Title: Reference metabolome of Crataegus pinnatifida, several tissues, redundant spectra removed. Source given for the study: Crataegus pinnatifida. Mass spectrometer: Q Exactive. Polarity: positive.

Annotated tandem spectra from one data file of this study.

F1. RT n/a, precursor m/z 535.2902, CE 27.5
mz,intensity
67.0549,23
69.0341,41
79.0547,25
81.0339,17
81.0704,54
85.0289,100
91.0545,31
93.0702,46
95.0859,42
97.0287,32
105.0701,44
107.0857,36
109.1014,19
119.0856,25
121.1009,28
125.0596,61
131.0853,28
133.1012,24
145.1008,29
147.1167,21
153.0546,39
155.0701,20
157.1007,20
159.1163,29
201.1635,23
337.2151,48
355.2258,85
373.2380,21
The ion is C29H43O9+. (p = 1.00).
Fragment ions: 67.0549 = C5H7+ | 69.0341 = C4H5O+ | 79.0547 = C6H7+ | 81.0339 = C5H5O+ | 81.0704 = C6H9+ | 85.0289 = C4H5O2+ | 91.0545 = C7H7+ | 93.0702 = C7H9+ | 95.0859 = C7H11+ | 97.0287 = C5H5O2+ | 105.0701 = C8H9+ | 107.0857 = C8H11+ | 109.1014 = C8H13+ | 119.0856 = C9H11+ | 121.1009 = C9H13+ | 125.0596 = C7H9O2+ | 131.0853 = C10H11+ | 133.1012 = C10H13+ | 145.1008 = C11H13+ | 147.1167 = C11H15+ | 153.0546 = C8H9O3+ | 155.0701 = C8H11O3+ | 157.1007 = C12H13+ | 159.1163 = C12H15+ | 201.1635 = C15H21+ | 355.2258 = C23H31O3+ | 373.2380 = C23H33O4+

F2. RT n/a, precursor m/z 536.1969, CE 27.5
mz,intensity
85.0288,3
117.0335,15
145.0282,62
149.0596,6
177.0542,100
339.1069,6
[M+NH4]+, C22H30O14, COc1cc(C=CC(=O)OCC2OC(OC3(CO)OC(CO)C(O)C3O)C(O)C(O)C2O)ccc1O, Arillatose B [level 2] Stereochemistry is not determined. Class: Phenylpropanoids and polyketides / Cinnamic acids and derivatives.
Fragment ions: 85.0288 = C4H5O2+ | 117.0335 = C8H5O+ | 145.0282 = C9H5O2+ | 149.0596 = C9H9O2+ | 177.0542 = C10H9O3+

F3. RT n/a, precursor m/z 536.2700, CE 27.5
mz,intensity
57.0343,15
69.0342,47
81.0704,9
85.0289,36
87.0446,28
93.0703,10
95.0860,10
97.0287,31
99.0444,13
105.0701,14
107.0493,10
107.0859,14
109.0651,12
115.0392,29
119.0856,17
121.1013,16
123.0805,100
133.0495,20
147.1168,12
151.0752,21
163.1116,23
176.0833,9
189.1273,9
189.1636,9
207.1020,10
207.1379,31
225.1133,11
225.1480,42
Ion C24H42NO12+, likely [M+NH4]+ of C24H38O12; structure open. (p = 0.95).
Structure candidates for C24H38O12 [M+NH4]+, most likely first: 0.22 CC(=O)C=CC12OC1(C)CC(OC1OC(COC3OCC(O)(CO)C3O)C(O)C(O)C1O)CC2(C)C | 0.03 CC(=O)C=CC12OC(CC1(C)C)CC2(C)OC1OC(COC2OCC(O)(CO)C2O)C(O)C(O)C1O (in silico) | 0.75 something else
Fragment ions: 57.0343 = C3H5O+ | 69.0342 = C4H5O+ | 81.0704 = C6H9+ | 85.0289 = C4H5O2+ | 87.0446 = C4H7O2+ | 93.0703 = C7H9+ | 95.0860 = C7H11+ | 97.0287 = C5H5O2+ | 99.0444 = C5H7O2+ | 105.0701 = C8H9+ | 107.0493 = C7H7O+ | 107.0859 = C8H11+ | 109.0651 = C7H9O+ | 115.0392 = C5H7O3+ | 119.0856 = C9H11+ | 121.1013 = C9H13+ | 123.0805 = C8H11O+ | 133.0495 = C5H9O4+ | 147.1168 = C11H15+ | 151.0752 = C9H11O2+ | 163.1116 = C11H15O+ | 189.1273 = C13H17O+ | 189.1636 = C14H21+ | 207.1020 = C12H15O3+ | 207.1379 = C13H19O2+ | 225.1133 = C12H17O4+ | 225.1480 = C13H21O3+

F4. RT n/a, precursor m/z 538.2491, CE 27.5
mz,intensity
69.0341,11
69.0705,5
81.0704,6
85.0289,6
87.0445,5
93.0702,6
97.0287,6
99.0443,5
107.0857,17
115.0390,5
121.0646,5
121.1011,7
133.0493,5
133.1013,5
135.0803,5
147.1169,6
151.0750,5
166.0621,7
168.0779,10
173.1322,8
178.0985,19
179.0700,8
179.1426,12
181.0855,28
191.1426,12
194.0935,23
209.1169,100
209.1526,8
Ion C23H40NO13+, likely [M+NH4]+ of C23H36O13; structure open. (p = 0.94).
Fragment ions: 69.0341 = C4H5O+ | 69.0705 = C5H9+ | 81.0704 = C6H9+ | 85.0289 = C4H5O2+ | 87.0445 = C4H7O2+ | 93.0702 = C7H9+ | 97.0287 = C5H5O2+ | 99.0443 = C5H7O2+ | 107.0857 = C8H11+ | 115.0390 = C5H7O3+ | 121.0646 = C8H9O+ | 121.1011 = C9H13+ | 133.0493 = C5H9O4+ | 133.1013 = C10H13+ | 135.0803 = C9H11O+ | 147.1169 = C11H15+ | 151.0750 = C9H11O2+ | 168.0779 = C9H12O3+• | 173.1322 = C13H17+ | 178.0985 = C11H14O2+• | 179.0700 = C10H11O3+ | 179.1426 = C12H19O+ | 181.0855 = C10H13O3+ | 191.1426 = C13H19O+ | 194.0935 = C11H14O3+• | 209.1169 = C12H17O3+

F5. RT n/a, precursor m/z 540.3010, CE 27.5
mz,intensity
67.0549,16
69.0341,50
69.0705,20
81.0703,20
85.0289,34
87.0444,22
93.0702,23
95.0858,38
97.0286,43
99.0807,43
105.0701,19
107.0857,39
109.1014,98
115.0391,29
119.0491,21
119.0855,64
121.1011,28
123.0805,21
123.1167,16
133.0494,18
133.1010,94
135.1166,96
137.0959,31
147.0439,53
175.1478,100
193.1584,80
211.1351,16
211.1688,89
Ion C24H46NO12+, likely [M+NH4]+ of C24H42O12; structure open. (p = 0.96).
Fragment ions: 67.0549 = C5H7+ | 69.0341 = C4H5O+ | 69.0705 = C5H9+ | 81.0703 = C6H9+ | 85.0289 = C4H5O2+ | 87.0444 = C4H7O2+ | 93.0702 = C7H9+ | 95.0858 = C7H11+ | 97.0286 = C5H5O2+ | 99.0807 = C6H11O+ | 105.0701 = C8H9+ | 107.0857 = C8H11+ | 109.1014 = C8H13+ | 115.0391 = C5H7O3+ | 119.0491 = C8H7O+ | 119.0855 = C9H11+ | 121.1011 = C9H13+ | 123.0805 = C8H11O+ | 123.1167 = C9H15+ | 133.0494 = C5H9O4+ | 133.1010 = C10H13+ | 135.1166 = C10H15+ | 137.0959 = C9H13O+ | 147.0439 = C9H7O2+ | 175.1478 = C13H19+ | 193.1584 = C13H21O+ | 211.1351 = C15H17N+• | 211.1688 = C13H23O2+

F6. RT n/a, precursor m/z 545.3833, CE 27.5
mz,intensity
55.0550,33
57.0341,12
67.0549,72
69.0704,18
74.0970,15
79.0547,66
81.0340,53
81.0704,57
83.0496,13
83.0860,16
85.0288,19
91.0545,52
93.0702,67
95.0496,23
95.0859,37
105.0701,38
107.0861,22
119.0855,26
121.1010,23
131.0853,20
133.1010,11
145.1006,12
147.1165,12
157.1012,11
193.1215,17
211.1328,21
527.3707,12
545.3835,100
The ion is C33H53O6+. (p = 0.94).
Fragment ions: 55.0550 = C4H7+ | 57.0341 = C3H5O+ | 67.0549 = C5H7+ | 69.0704 = C5H9+ | 79.0547 = C6H7+ | 81.0340 = C5H5O+ | 81.0704 = C6H9+ | 83.0496 = C5H7O+ | 83.0860 = C6H11+ | 85.0288 = C4H5O2+ | 91.0545 = C7H7+ | 93.0702 = C7H9+ | 95.0496 = C6H7O+ | 95.0859 = C7H11+ | 105.0701 = C8H9+ | 107.0861 = C8H11+ | 119.0855 = C9H11+ | 121.1010 = C9H13+ | 131.0853 = C10H11+ | 133.1010 = C10H13+ | 145.1006 = C11H13+ | 147.1165 = C11H15+ | 157.1012 = C12H13+ | 193.1215 = C12H17O2+ | 211.1328 = C12H19O3+ | 545.3835 = precursor

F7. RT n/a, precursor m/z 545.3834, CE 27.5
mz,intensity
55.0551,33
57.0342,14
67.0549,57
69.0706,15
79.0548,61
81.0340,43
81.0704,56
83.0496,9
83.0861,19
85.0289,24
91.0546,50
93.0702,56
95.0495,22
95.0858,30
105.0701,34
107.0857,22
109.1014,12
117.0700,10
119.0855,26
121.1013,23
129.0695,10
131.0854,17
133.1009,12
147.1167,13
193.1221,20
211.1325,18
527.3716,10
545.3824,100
The ion is C33H53O6+. (p = 0.94).
Fragment ions: 55.0551 = C4H7+ | 57.0342 = C3H5O+ | 67.0549 = C5H7+ | 69.0706 = C5H9+ | 79.0548 = C6H7+ | 81.0340 = C5H5O+ | 81.0704 = C6H9+ | 83.0496 = C5H7O+ | 83.0861 = C6H11+ | 85.0289 = C4H5O2+ | 91.0546 = C7H7+ | 93.0702 = C7H9+ | 95.0495 = C6H7O+ | 95.0858 = C7H11+ | 105.0701 = C8H9+ | 107.0857 = C8H11+ | 109.1014 = C8H13+ | 117.0700 = C9H9+ | 119.0855 = C9H11+ | 121.1013 = C9H13+ | 129.0695 = C10H9+ | 131.0854 = C10H11+ | 133.1009 = C10H13+ | 147.1167 = C11H15+ | 193.1221 = C12H17O2+ | 211.1325 = C12H19O3+ | 545.3824 = precursor

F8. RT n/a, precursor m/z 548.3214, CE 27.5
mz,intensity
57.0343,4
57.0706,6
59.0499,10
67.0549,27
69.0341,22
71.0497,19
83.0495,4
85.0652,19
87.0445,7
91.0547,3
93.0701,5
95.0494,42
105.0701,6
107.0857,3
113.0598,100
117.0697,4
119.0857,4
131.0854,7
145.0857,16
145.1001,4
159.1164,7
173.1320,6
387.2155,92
Ion C30H46NO8+, likely [M+NH4]+ of C30H42O8; structure open. (p = 0.99).
Fragment ions: 57.0343 = C3H5O+ | 57.0706 = C4H9+ | 59.0499 = C3H7O+ | 67.0549 = C5H7+ | 69.0341 = C4H5O+ | 71.0497 = C4H7O+ | 85.0652 = C5H9O+ | 87.0445 = C4H7O2+ | 93.0701 = C7H9+ | 95.0494 = C6H7O+ | 105.0701 = C8H9+ | 113.0598 = C6H9O2+ | 117.0697 = C9H9+ | 119.0857 = C9H11+ | 131.0854 = C10H11+ | 145.0857 = C7H13O3+ | 159.1164 = C12H15+ | 173.1320 = C13H17+

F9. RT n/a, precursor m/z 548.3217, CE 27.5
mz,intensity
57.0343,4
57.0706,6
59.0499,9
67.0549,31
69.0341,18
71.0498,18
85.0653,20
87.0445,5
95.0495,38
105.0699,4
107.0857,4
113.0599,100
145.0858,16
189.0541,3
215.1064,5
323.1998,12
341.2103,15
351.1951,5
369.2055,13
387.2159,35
Ion C30H46NO8+, likely [M+NH4]+ of C30H42O8; structure open. (p = 0.99).
Fragment ions: 57.0706 = C4H9+ | 59.0499 = C3H7O+ | 67.0549 = C5H7+ | 69.0341 = C4H5O+ | 71.0498 = C4H7O+ | 85.0653 = C5H9O+ | 87.0445 = C4H7O2+ | 95.0495 = C6H7O+ | 105.0699 = C8H9+ | 107.0857 = C8H11+ | 113.0599 = C6H9O2+ | 145.0858 = C7H13O3+ | 215.1064 = C14H15O2+ | 323.1998 = C22H27O2+ | 341.2103 = C22H29O3+ | 369.2055 = C23H29O4+ | 387.2159 = C23H31O5+

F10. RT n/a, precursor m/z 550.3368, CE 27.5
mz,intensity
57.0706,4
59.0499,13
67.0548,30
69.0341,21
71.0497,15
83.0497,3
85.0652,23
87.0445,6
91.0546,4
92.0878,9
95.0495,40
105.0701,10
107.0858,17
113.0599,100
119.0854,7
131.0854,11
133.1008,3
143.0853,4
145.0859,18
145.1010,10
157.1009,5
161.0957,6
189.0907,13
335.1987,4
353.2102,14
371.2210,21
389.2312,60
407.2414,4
Ion C30H48NO8+, likely [M+NH4]+ of C30H44O8; structure open. (p = 1.00).
Fragment ions: 59.0499 = C3H7O+ | 67.0548 = C5H7+ | 69.0341 = C4H5O+ | 71.0497 = C4H7O+ | 85.0652 = C5H9O+ | 87.0445 = C4H7O2+ | 95.0495 = C6H7O+ | 105.0701 = C8H9+ | 107.0858 = C8H11+ | 113.0599 = C6H9O2+ | 119.0854 = C9H11+ | 131.0854 = C10H11+ | 145.0859 = C7H13O3+ | 145.1010 = C11H13+ | 157.1009 = C12H13+ | 161.0957 = C11H13O+ | 189.0907 = C12H13O2+ | 371.2210 = C23H31O4+ | 389.2312 = C23H33O5+

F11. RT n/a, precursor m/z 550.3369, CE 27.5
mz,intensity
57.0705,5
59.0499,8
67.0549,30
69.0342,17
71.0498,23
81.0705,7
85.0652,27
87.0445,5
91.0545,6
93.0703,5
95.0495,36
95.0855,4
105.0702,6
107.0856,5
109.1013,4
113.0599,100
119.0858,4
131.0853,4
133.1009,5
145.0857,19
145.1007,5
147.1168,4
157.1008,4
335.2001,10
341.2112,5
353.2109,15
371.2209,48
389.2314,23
Ion C30H48NO8+, likely [M+NH4]+ of C30H44O8; structure open. (p = 1.00).
Fragment ions: 57.0705 = C4H9+ | 59.0499 = C3H7O+ | 67.0549 = C5H7+ | 69.0342 = C4H5O+ | 71.0498 = C4H7O+ | 81.0705 = C6H9+ | 85.0652 = C5H9O+ | 87.0445 = C4H7O2+ | 91.0545 = C7H7+ | 93.0703 = C7H9+ | 95.0495 = C6H7O+ | 105.0702 = C8H9+ | 107.0856 = C8H11+ | 113.0599 = C6H9O2+ | 133.1009 = C10H13+ | 145.0857 = C7H13O3+ | 145.1007 = C11H13+ | 157.1008 = C12H13+ | 341.2112 = C22H29O3+ | 371.2209 = C23H31O4+ | 389.2314 = C23H33O5+

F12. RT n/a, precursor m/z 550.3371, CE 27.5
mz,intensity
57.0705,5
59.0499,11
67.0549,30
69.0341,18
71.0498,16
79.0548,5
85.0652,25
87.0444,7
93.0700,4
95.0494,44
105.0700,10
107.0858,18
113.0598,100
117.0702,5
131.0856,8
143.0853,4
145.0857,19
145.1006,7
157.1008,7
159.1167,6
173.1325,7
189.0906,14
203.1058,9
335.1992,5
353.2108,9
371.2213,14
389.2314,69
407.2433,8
Ion C30H48NO8+, likely [M+NH4]+ of C30H44O8; structure open. (p = 0.99).
Fragment ions: 57.0705 = C4H9+ | 59.0499 = C3H7O+ | 67.0549 = C5H7+ | 69.0341 = C4H5O+ | 71.0498 = C4H7O+ | 79.0548 = C6H7+ | 85.0652 = C5H9O+ | 87.0444 = C4H7O2+ | 93.0700 = C7H9+ | 95.0494 = C6H7O+ | 105.0700 = C8H9+ | 107.0858 = C8H11+ | 113.0598 = C6H9O2+ | 117.0702 = C9H9+ | 131.0856 = C10H11+ | 143.0853 = C11H11+ | 145.0857 = C7H13O3+ | 145.1006 = C11H13+ | 157.1008 = C12H13+ | 159.1167 = C12H15+ | 173.1325 = C13H17+ | 189.0906 = C12H13O2+ | 371.2213 = C23H31O4+ | 389.2314 = C23H33O5+ | 407.2433 = C23H35O6+

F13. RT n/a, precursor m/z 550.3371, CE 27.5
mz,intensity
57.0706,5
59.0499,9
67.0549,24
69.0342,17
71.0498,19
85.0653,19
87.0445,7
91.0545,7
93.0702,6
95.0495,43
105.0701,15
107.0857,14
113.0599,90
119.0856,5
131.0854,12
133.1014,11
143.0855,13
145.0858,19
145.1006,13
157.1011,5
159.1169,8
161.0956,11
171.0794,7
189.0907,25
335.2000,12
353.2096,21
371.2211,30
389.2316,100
Ion C30H48NO8+, likely [M+NH4]+ of C30H44O8; structure open. (p = 0.99).
Fragment ions: 57.0706 = C4H9+ | 59.0499 = C3H7O+ | 67.0549 = C5H7+ | 69.0342 = C4H5O+ | 71.0498 = C4H7O+ | 85.0653 = C5H9O+ | 87.0445 = C4H7O2+ | 91.0545 = C7H7+ | 93.0702 = C7H9+ | 95.0495 = C6H7O+ | 105.0701 = C8H9+ | 107.0857 = C8H11+ | 113.0599 = C6H9O2+ | 119.0856 = C9H11+ | 131.0854 = C10H11+ | 133.1014 = C10H13+ | 143.0855 = C11H11+ | 145.0858 = C7H13O3+ | 145.1006 = C11H13+ | 157.1011 = C12H13+ | 159.1169 = C12H15+ | 161.0956 = C11H13O+ | 189.0907 = C12H13O2+ | 371.2211 = C23H31O4+ | 389.2316 = C23H33O5+

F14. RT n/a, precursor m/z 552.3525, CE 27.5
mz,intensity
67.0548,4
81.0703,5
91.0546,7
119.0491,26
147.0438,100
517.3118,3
Ion C30H50NO8+, likely [M+NH4]+ of C30H46O8; structure open. (p = 0.98).
Fragment ions: 81.0703 = C6H9+ | 91.0546 = C7H7+ | 119.0491 = C8H7O+ | 147.0438 = C9H7O2+

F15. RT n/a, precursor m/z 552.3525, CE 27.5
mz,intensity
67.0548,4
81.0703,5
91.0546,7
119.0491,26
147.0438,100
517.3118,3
Ion C30H50NO8+, likely [M+NH4]+ of C30H46O8; structure open. (p = 0.98).
Fragment ions: 81.0703 = C6H9+ | 91.0546 = C7H7+ | 119.0491 = C8H7O+ | 147.0438 = C9H7O2+

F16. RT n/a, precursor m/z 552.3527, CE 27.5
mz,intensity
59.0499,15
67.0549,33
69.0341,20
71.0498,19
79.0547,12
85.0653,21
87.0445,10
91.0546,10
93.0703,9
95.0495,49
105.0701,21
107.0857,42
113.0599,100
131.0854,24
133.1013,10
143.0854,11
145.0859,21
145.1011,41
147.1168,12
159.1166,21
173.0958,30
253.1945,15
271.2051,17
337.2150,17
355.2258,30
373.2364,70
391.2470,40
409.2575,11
Ion C30H50NO8+, likely [M+NH4]+ of C30H46O8; structure open. (p = 0.99).
Fragment ions: 59.0499 = C3H7O+ | 67.0549 = C5H7+ | 69.0341 = C4H5O+ | 71.0498 = C4H7O+ | 79.0547 = C6H7+ | 85.0653 = C5H9O+ | 87.0445 = C4H7O2+ | 91.0546 = C7H7+ | 93.0703 = C7H9+ | 95.0495 = C6H7O+ | 105.0701 = C8H9+ | 107.0857 = C8H11+ | 113.0599 = C6H9O2+ | 131.0854 = C10H11+ | 133.1013 = C10H13+ | 143.0854 = C11H11+ | 145.0859 = C7H13O3+ | 145.1011 = C11H13+ | 147.1168 = C11H15+ | 159.1166 = C12H15+ | 173.0958 = C12H13O+ | 253.1945 = C19H25+ | 271.2051 = C19H27O+ | 373.2364 = C23H33O4+ | 391.2470 = C23H35O5+ | 409.2575 = C23H37O6+

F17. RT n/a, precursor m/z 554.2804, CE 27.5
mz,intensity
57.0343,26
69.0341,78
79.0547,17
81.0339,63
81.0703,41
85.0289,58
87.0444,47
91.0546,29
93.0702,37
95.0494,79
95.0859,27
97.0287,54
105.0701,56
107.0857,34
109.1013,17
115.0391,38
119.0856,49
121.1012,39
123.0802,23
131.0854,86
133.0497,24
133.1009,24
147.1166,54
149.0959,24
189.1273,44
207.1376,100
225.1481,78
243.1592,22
Ion C24H44NO13+, likely [M+NH4]+ of C24H40O13; structure open. (p = 0.99).
Fragment ions: 57.0343 = C3H5O+ | 69.0341 = C4H5O+ | 79.0547 = C6H7+ | 81.0339 = C5H5O+ | 81.0703 = C6H9+ | 85.0289 = C4H5O2+ | 87.0444 = C4H7O2+ | 91.0546 = C7H7+ | 93.0702 = C7H9+ | 95.0494 = C6H7O+ | 95.0859 = C7H11+ | 97.0287 = C5H5O2+ | 105.0701 = C8H9+ | 107.0857 = C8H11+ | 109.1013 = C8H13+ | 115.0391 = C5H7O3+ | 119.0856 = C9H11+ | 121.1012 = C9H13+ | 123.0802 = C8H11O+ | 131.0854 = C10H11+ | 133.0497 = C5H9O4+ | 133.1009 = C10H13+ | 147.1166 = C11H15+ | 149.0959 = C10H13O+ | 189.1273 = C13H17O+ | 207.1376 = C13H19O2+ | 225.1481 = C13H21O3+ | 243.1592 = C13H23O4+

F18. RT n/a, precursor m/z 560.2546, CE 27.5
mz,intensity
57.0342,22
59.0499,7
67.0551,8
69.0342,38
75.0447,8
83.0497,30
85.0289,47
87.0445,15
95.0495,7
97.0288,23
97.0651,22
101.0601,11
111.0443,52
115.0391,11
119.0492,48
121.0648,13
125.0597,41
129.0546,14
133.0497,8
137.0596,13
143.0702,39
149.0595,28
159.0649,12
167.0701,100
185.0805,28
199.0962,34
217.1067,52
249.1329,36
Ion C22H42NO15+, likely [M+NH4]+ of C22H38O15; structure open. (p = 0.99).
Fragment ions: 57.0342 = C3H5O+ | 59.0499 = C3H7O+ | 67.0551 = C5H7+ | 69.0342 = C4H5O+ | 75.0447 = C3H7O2+ | 83.0497 = C5H7O+ | 85.0289 = C4H5O2+ | 87.0445 = C4H7O2+ | 95.0495 = C6H7O+ | 97.0288 = C5H5O2+ | 97.0651 = C6H9O+ | 101.0601 = C5H9O2+ | 111.0443 = C6H7O2+ | 115.0391 = C5H7O3+ | 119.0492 = C8H7O+ | 121.0648 = C8H9O+ | 125.0597 = C7H9O2+ | 129.0546 = C6H9O3+ | 133.0497 = C5H9O4+ | 137.0596 = C8H9O2+ | 143.0702 = C7H11O3+ | 149.0595 = C9H9O2+ | 159.0649 = C7H11O4+ | 167.0701 = C9H11O3+ | 185.0805 = C9H13O4+ | 199.0962 = C10H15O4+ | 217.1067 = C10H17O5+ | 249.1329 = C11H21O6+

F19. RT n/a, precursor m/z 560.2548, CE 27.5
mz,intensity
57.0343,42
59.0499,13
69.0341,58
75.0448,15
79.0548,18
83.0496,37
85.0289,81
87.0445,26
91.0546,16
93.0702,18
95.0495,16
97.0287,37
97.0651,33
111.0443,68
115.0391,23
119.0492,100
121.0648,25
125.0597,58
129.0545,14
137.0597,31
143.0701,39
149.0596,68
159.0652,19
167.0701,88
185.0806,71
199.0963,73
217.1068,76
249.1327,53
Ion C22H42NO15+, likely [M+NH4]+ of C22H38O15; structure open. (p = 0.99).
Fragment ions: 57.0343 = C3H5O+ | 59.0499 = C3H7O+ | 69.0341 = C4H5O+ | 75.0448 = C3H7O2+ | 79.0548 = C6H7+ | 83.0496 = C5H7O+ | 85.0289 = C4H5O2+ | 87.0445 = C4H7O2+ | 91.0546 = C7H7+ | 93.0702 = C7H9+ | 95.0495 = C6H7O+ | 97.0287 = C5H5O2+ | 97.0651 = C6H9O+ | 111.0443 = C6H7O2+ | 115.0391 = C5H7O3+ | 119.0492 = C8H7O+ | 121.0648 = C8H9O+ | 125.0597 = C7H9O2+ | 129.0545 = C6H9O3+ | 137.0597 = C8H9O2+ | 143.0701 = C7H11O3+ | 149.0596 = C9H9O2+ | 159.0652 = C7H11O4+ | 167.0701 = C9H11O3+ | 185.0806 = C9H13O4+ | 199.0963 = C10H15O4+ | 217.1068 = C10H17O5+ | 249.1327 = C11H21O6+

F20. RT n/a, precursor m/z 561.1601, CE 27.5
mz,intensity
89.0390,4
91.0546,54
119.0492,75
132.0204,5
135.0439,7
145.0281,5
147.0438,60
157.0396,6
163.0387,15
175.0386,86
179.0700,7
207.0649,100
The ion is C27H29O13+. Likely class: Organooxygen compounds. (p = 1.00).
Fragment ions: 89.0390 = C7H5+ | 91.0546 = C7H7+ | 119.0492 = C8H7O+ | 135.0439 = C8H7O2+ | 145.0281 = C9H5O2+ | 147.0438 = C9H7O2+ | 163.0387 = C9H7O3+ | 175.0386 = C10H7O3+ | 179.0700 = C10H11O3+ | 207.0649 = C11H11O4+

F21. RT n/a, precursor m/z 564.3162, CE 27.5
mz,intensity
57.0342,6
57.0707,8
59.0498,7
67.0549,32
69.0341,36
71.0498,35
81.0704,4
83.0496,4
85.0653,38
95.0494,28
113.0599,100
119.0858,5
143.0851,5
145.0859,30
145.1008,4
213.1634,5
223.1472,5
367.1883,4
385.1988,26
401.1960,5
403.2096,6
Ion C30H46NO9+, likely [M+NH4]+ of C30H42O9; structure open. (p = 0.97).
Fragment ions: 57.0342 = C3H5O+ | 57.0707 = C4H9+ | 59.0498 = C3H7O+ | 67.0549 = C5H7+ | 69.0341 = C4H5O+ | 71.0498 = C4H7O+ | 81.0704 = C6H9+ | 83.0496 = C5H7O+ | 85.0653 = C5H9O+ | 95.0494 = C6H7O+ | 113.0599 = C6H9O2+ | 119.0858 = C9H11+ | 143.0851 = C11H11+ | 145.0859 = C7H13O3+ | 145.1008 = C11H13+ | 213.1634 = C16H21+ | 401.1960 = C23H29O6+

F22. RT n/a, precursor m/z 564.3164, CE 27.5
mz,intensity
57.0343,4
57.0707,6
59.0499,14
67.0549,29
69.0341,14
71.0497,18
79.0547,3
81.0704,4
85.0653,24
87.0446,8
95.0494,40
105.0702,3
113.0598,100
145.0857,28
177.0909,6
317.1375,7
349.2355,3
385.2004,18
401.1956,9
Ion C30H46NO9+, likely [M+NH4]+ of C30H42O9; structure open. (p = 0.97).
Fragment ions: 57.0707 = C4H9+ | 59.0499 = C3H7O+ | 67.0549 = C5H7+ | 69.0341 = C4H5O+ | 71.0497 = C4H7O+ | 85.0653 = C5H9O+ | 87.0446 = C4H7O2+ | 95.0494 = C6H7O+ | 113.0598 = C6H9O2+ | 145.0857 = C7H13O3+ | 177.0909 = C11H13O2+ | 317.1375 = C18H21O5+ | 385.2004 = C23H29O5+ | 401.1956 = C23H29O6+
